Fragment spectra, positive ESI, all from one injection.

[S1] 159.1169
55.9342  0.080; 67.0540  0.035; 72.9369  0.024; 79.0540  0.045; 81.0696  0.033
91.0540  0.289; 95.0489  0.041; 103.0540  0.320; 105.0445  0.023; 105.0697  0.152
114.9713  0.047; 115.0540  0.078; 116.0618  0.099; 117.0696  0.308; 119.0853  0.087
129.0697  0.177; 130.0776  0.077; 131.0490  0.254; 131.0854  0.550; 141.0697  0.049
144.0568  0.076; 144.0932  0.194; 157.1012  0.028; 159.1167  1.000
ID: Main product ions: 131.0854 C10H11+, 117.0696 C9H9+, 103.0540 C8H7+. Ion formula C12H15+; adduct and structure open. Confidence 1.00. It comes off at 7.2 min.

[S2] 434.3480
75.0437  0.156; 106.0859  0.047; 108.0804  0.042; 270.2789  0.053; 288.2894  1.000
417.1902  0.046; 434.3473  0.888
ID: Peaks explained: 288.2894 C17H38NO2+, 270.2789 C17H36NO+, 75.0437 C3H7O2+. Ion formula C23H48NO6+; adduct and structure open. Confidence 0.96. It comes off at 7.2 min.

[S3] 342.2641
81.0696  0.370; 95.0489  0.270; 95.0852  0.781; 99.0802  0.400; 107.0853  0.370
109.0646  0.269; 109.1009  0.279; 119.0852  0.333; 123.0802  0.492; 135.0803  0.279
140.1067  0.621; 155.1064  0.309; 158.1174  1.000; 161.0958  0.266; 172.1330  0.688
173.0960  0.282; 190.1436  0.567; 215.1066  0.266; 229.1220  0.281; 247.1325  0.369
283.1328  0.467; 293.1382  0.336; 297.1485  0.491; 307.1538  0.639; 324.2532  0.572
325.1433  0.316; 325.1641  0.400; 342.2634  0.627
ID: Ion formula C19H36NO4+; adduct and structure open. Confidence 0.98. It comes off at 7.2 min.

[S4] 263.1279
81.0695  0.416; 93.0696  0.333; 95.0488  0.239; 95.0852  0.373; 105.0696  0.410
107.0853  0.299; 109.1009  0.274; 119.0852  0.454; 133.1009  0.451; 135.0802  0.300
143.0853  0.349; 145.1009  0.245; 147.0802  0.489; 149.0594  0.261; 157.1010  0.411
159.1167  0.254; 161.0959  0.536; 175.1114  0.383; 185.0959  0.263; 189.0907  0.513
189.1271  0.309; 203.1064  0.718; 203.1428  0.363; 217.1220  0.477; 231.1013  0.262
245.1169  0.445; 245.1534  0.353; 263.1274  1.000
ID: Ion formula C15H19O4+; adduct and structure open. Confidence 1.00. It comes off at 7.2 min.

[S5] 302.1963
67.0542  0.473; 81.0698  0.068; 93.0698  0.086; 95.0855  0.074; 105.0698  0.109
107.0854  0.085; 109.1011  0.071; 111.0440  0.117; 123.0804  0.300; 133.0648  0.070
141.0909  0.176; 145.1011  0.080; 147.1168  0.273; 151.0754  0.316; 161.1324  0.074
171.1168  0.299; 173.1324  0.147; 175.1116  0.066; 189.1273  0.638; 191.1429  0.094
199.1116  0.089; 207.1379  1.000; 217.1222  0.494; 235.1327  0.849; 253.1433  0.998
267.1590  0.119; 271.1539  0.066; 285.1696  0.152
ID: Fragment formulas: 253.1433 C14H21O4+, 235.1327 C14H19O3+, 217.1222 C14H17O2+, 207.1379 C13H19O2+, 189.1273 C13H17O+, 67.0542 C5H7+. Ion formula C15H28NO5+; adduct and structure open. Confidence 1.00. It comes off at 7.2 min.

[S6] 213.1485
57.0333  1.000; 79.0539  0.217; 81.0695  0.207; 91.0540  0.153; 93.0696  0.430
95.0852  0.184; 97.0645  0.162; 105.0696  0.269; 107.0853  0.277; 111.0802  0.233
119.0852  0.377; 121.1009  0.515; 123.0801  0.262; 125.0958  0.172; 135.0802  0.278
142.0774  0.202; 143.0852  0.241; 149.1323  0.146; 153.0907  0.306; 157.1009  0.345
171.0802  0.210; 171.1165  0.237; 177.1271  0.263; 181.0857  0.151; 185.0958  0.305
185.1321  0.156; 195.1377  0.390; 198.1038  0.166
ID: Ion formula C12H21O3+; adduct and structure open. Confidence 1.00. It comes off at 7.2 min.

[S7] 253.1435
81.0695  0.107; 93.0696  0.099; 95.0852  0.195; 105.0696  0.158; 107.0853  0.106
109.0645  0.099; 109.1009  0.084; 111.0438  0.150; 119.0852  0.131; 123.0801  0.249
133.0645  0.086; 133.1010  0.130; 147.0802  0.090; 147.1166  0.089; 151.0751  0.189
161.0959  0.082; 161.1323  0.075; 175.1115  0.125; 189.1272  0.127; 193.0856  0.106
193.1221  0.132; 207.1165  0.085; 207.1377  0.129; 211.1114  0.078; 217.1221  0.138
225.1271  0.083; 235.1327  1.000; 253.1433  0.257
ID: Main product ions: 235.1327 C14H19O3+, 151.0751 C9H11O2+, 123.0801 C8H11O+, 111.0438 C6H7O2+, 105.0696 C8H9+, 95.0852 C7H11+. Ion formula C14H21O4+; adduct and structure open. Confidence 1.00. It comes off at 7.2 min.

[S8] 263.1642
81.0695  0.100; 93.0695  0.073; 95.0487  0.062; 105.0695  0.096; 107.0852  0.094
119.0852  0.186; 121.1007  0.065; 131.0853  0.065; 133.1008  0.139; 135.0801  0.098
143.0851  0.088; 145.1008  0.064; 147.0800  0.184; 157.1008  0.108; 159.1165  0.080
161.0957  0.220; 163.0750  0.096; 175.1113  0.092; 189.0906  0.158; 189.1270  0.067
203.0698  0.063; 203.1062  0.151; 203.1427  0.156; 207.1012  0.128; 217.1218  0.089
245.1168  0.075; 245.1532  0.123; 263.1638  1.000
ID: Ion formula C16H23O3+; adduct and structure open. Confidence 1.00. It comes off at 7.2 min.

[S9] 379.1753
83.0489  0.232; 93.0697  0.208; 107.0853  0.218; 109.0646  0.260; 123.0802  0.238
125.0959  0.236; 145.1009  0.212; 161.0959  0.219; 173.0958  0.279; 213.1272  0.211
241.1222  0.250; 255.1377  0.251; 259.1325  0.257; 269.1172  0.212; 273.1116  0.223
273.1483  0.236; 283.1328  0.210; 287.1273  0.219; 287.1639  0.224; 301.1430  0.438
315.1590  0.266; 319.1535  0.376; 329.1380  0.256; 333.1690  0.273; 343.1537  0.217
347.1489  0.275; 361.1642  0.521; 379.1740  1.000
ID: Ion C20H27O7+, likely [M+H]+ of C20H26O7; structure open. Confidence 0.84. It comes off at 7.3 min.

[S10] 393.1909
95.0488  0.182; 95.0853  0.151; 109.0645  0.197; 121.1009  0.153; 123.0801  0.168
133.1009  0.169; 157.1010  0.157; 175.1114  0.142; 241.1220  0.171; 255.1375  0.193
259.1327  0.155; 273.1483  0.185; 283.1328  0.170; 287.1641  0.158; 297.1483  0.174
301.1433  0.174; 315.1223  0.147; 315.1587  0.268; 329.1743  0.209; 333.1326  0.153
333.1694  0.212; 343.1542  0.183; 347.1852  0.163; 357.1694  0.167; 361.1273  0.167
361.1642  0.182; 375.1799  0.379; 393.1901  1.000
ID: Main product ions: 375.1799 C21H27O6+, 333.1694 C19H25O5+, 329.1743 C20H25O4+, 315.1587 C19H23O4+. Ion C21H29O7+, likely [M+H]+ of C21H28O7; structure open. Confidence 0.72. It comes off at 7.3 min.

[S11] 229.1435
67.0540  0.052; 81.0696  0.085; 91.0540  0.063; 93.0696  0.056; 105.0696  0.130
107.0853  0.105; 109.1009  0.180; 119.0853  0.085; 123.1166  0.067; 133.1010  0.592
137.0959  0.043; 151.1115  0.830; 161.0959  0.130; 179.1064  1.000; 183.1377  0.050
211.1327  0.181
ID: Fragment formulas: 211.1327 C12H19O3+, 179.1064 C11H15O2+, 161.0959 C11H13O+, 151.1115 C10H15O+, 133.1010 C10H13+, 109.1009 C8H13+. Ion C12H21O4+, likely [M+H]+ of C12H20O4; structure open. Confidence 0.99. It comes off at 7.3 min.

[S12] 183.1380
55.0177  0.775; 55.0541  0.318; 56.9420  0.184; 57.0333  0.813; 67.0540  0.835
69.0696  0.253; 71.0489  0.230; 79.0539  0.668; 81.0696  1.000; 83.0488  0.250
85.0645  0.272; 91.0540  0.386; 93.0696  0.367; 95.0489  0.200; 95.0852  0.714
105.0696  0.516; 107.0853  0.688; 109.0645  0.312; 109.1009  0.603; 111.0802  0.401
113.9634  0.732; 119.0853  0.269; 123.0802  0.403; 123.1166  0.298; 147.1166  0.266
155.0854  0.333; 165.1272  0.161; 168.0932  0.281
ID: Main product ions: 81.0696 C6H9+, 67.0540 C5H7+. Ion formula C11H19O2+; adduct and structure open. Confidence 1.00. It comes off at 7.3 min.

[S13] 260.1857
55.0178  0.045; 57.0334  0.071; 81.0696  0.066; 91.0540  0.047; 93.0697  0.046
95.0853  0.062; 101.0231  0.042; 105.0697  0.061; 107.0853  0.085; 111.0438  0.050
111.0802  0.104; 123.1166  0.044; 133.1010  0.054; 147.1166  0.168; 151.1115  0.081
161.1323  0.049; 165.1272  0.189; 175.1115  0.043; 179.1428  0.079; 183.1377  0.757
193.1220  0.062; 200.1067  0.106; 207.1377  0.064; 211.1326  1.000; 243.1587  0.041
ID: Fragments: 211.1326 C12H19O3+, 183.1377 C11H19O2+, 165.1272 C11H17O+, 147.1166 C11H15+. Ion formula C13H26NO4+; adduct and structure open. Confidence 1.00. It comes off at 7.3 min.

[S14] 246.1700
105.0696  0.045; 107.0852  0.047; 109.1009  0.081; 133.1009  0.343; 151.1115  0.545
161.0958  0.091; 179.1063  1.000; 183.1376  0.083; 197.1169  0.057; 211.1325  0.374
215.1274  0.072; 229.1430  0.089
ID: Fragment formulas: 229.1430 C12H21O4+, 211.1325 C12H19O3+, 179.1063 C11H15O2+, 161.0958 C11H13O+, 151.1115 C10H15O+, 133.1009 C10H13+. Ion formula C12H24NO4+; adduct and structure open. Confidence 1.00. It comes off at 7.3 min.

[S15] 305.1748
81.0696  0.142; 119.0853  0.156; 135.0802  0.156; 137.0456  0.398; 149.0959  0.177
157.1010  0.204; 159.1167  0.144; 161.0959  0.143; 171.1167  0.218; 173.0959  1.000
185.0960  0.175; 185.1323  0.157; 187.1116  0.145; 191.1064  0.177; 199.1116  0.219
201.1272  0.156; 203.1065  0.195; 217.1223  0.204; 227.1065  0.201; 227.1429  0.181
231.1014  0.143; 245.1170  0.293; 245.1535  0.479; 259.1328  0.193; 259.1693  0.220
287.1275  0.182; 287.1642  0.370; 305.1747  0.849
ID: Peaks explained: 287.1642 C18H23O3+, 259.1693 C17H23O2+, 245.1535 C16H21O2+, 245.1170 C15H17O3+, 199.1116 C14H15O+, 173.0959 C12H13O+. Ion formula C18H25O4+; adduct and structure open. Confidence 1.00. It comes off at 7.3 min.

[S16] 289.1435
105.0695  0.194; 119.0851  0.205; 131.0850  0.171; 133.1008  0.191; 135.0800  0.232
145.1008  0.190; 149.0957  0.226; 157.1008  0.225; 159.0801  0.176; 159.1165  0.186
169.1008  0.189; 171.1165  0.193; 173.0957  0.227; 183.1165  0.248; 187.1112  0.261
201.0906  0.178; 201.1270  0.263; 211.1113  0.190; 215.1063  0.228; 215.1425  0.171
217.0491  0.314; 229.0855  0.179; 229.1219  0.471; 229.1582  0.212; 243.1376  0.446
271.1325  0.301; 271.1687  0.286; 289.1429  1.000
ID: Fragment formulas: 271.1325 C17H19O3+, 243.1376 C16H19O2+, 229.1219 C15H17O2+, 217.0491 C12H9O4+, 201.1270 C14H17O+, 187.1112 C13H15O+. Ion formula C17H21O4+; adduct and structure open. Confidence 1.00. It comes off at 7.3 min.

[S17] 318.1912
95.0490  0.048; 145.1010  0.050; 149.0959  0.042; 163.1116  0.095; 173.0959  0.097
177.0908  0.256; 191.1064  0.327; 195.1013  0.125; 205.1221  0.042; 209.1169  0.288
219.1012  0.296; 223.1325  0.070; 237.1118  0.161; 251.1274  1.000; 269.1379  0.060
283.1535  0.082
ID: Ion C15H28NO6+, likely [M+NH4]+ of C15H24O6; structure open. Confidence 0.99. It comes off at 7.4 min.

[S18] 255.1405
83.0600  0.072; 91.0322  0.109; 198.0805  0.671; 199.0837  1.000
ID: Unassigned. It comes off at 7.4 min.

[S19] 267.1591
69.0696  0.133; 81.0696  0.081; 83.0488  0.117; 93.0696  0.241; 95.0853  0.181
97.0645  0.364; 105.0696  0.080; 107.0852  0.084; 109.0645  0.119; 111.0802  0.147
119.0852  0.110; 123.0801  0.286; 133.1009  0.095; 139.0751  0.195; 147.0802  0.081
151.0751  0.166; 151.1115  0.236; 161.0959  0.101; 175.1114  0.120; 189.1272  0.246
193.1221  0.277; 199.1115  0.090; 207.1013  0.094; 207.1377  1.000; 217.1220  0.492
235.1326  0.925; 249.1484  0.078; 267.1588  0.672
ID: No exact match. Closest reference: Methyl jasmonate, CCC=CCC1C(=O)CCC1CC(=O)OC ([M+H]+ 225.1485), shifted by +42.0106 (+C2H2O). 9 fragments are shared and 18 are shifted. Likely C15H22O4, observed as [M+H]+. The scaffold is a hypothesis. It comes off at 7.4 min.

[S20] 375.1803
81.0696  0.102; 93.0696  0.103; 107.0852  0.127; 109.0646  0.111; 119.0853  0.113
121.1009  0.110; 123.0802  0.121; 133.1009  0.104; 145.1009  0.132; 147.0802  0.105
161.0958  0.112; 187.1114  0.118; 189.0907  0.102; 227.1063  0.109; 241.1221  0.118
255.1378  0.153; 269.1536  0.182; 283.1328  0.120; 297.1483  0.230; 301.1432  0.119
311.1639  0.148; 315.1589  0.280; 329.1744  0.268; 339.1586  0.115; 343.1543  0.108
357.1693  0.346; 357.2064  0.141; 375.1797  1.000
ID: Ion formula C21H27O6+; adduct and structure open. Confidence 1.00. It comes off at 7.4 min.

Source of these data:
Instrument: Orbitrap Fusion Lumos
Study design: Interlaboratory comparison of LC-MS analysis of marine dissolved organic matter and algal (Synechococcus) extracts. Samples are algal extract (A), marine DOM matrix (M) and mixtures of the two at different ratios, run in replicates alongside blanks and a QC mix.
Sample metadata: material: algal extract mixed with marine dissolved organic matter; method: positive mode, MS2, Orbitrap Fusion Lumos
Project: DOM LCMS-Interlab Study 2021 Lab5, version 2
